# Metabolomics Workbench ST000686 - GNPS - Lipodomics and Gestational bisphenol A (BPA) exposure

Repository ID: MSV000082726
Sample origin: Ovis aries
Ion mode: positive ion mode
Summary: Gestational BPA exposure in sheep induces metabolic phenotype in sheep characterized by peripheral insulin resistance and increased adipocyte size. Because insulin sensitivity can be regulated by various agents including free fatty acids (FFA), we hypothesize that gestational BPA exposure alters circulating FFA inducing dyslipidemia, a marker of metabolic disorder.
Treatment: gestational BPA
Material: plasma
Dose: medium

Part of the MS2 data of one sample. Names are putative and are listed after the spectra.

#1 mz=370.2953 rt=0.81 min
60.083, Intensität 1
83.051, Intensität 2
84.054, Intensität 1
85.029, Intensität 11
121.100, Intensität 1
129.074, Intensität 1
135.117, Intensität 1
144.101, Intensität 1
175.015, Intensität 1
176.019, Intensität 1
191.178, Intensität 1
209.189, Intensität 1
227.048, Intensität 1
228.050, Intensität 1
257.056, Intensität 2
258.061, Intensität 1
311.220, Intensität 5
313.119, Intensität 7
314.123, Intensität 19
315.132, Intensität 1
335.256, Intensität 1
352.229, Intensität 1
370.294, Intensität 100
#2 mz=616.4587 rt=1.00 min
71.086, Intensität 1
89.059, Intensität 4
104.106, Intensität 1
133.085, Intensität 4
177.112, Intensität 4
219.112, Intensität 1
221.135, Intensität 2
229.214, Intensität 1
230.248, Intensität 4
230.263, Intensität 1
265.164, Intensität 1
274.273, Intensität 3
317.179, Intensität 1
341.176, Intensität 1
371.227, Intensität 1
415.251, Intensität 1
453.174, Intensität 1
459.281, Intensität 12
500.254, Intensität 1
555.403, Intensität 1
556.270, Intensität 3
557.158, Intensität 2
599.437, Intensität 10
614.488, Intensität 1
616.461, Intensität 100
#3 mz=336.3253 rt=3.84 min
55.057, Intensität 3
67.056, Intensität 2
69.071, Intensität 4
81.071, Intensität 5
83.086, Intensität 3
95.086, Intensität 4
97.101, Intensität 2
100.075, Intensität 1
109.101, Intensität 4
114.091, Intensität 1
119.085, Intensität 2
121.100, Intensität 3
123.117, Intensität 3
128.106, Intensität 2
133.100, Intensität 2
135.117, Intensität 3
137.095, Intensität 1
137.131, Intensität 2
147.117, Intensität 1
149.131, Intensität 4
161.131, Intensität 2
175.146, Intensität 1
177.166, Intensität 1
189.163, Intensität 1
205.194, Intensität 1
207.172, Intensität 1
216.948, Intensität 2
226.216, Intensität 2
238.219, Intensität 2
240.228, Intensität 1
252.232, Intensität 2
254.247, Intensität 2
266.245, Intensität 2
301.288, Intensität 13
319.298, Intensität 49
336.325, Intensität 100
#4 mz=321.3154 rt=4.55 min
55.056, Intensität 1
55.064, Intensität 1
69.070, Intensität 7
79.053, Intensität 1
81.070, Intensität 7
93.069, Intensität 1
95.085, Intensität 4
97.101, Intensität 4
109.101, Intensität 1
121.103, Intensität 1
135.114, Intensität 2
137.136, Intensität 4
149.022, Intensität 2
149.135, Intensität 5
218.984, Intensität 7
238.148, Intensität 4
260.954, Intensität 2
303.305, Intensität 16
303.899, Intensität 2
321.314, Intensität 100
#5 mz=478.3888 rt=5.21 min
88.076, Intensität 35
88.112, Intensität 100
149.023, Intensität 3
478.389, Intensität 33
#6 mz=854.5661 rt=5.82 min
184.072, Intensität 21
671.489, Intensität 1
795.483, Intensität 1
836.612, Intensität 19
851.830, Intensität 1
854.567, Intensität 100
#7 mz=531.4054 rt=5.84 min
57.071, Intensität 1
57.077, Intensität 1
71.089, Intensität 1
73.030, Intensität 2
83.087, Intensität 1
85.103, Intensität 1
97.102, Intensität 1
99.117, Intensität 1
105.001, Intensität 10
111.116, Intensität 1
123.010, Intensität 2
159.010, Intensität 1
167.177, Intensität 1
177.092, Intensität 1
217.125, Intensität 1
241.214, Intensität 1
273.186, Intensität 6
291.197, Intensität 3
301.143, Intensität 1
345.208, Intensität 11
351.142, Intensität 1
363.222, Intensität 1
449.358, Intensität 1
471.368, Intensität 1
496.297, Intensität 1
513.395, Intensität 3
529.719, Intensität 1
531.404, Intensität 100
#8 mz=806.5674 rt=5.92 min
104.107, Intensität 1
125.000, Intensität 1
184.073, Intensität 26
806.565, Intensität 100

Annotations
1 (370.2953): Level 3: CAR 14:1 | C21H39NO4 | [M+H]+. Double-bond position and branching are not determined.
Peak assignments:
  144.101 C7H14NO2+
  191.178 C14H23+
  209.189 C14H25O+
  311.220 C18H31O4+
  370.294 C21H40NO4+ precursor
2 (616.4587): The ion is C30H66NO11+. Likely class: Organooxygen compounds.
Peak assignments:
  89.059 C4H9O2+
  133.085 C6H13O3+
  177.112 C8H17O4+
  229.214 C14H29O2+
  230.248 C14H32NO+
  265.164 C12H25O6+
  274.273 C16H36NO2+
  371.227 C16H35O9+
  415.251 C18H39O10+
  459.281 C20H43O11+
  599.437 C30H63O11+
  616.461 C30H66NO11+ precursor
3 (336.3253): The ion is C22H42NO+.
Peak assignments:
  83.086 C6H11+
  95.086 C7H11+
  97.101 C7H13+
  109.101 C8H13+
  121.100 C9H13+
  123.117 C9H15+
  128.106 C7H14NO+
  133.100 C10H13+
  135.117 C10H15+
  301.288 C22H37+
  319.298 C22H39O+
  336.325 C22H42NO+ precursor
4 (321.3154): The ion is C22H41O+.
Peak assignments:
  69.070 C5H9+
  81.070 C6H9+
  93.069 C7H9+
  95.085 C7H11+
  97.101 C7H13+
  109.101 C8H13+
  303.305 C22H39+
  321.314 C22H41O+ precursor
5 (478.3888): The ion is C29H52NO4+. Likely class: Steroids and steroid derivatives.
Peak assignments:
  88.076 C4H10NO+
  88.112 C5H14N+
  478.389 C29H52NO4+ precursor
6 (854.5661): PC 42:10, C50H80NO8P, [M+H]+; phosphatidylcholine by its class-specific fragments. Only the total of carbons and double bonds is known.
Peak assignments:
  184.072 C5H15NO4P+
  854.567 C50H81NO8P+ precursor
7 (531.4054): C30H59O5S+; most likely C30H58O5S as [M+H]+. No structure assigned. Likely class: Carboxylic acids and derivatives.
Ranked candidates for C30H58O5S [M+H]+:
  CCCCCCCCCCCCOC(=O)CCSCCC(=O)OCCCCCCCCCCCCO (in silico), p=0.14
  Didodecyl 3,3'-sulphinylbispropionate, CCCCCCCCCCCCOC(=O)CC[S+]([O-])CCC(=O)OCCCCCCCCCCCC, p=0.13
  CCCCCCCCCCCCOC(=O)CCSCCC(=O)OCCCCCCC(O)CCCCC, p=0.08
  none of these, p=0.65
Peak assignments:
  57.071 C4H9+
  99.117 C7H15+
  105.001 C3H5O2S+
  111.116 C8H15+
  123.010 C3H7O3S+
  159.010 C6H7O3S+
  217.125 C11H21O2S+
  273.186 C15H29O2S+
  291.197 C15H31O3S+
  345.208 C18H33O4S+
  513.395 C30H57O4S+
  531.404 C30H59O5S+ precursor
8 (806.5674): C46H81NO8P+; most likely C46H80NO8P as [M+H]+. No structure assigned. Likely class: Glycerophospholipids.
Peak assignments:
  184.073 C5H15NO4P+
  806.565 C46H81NO8P+ precursor
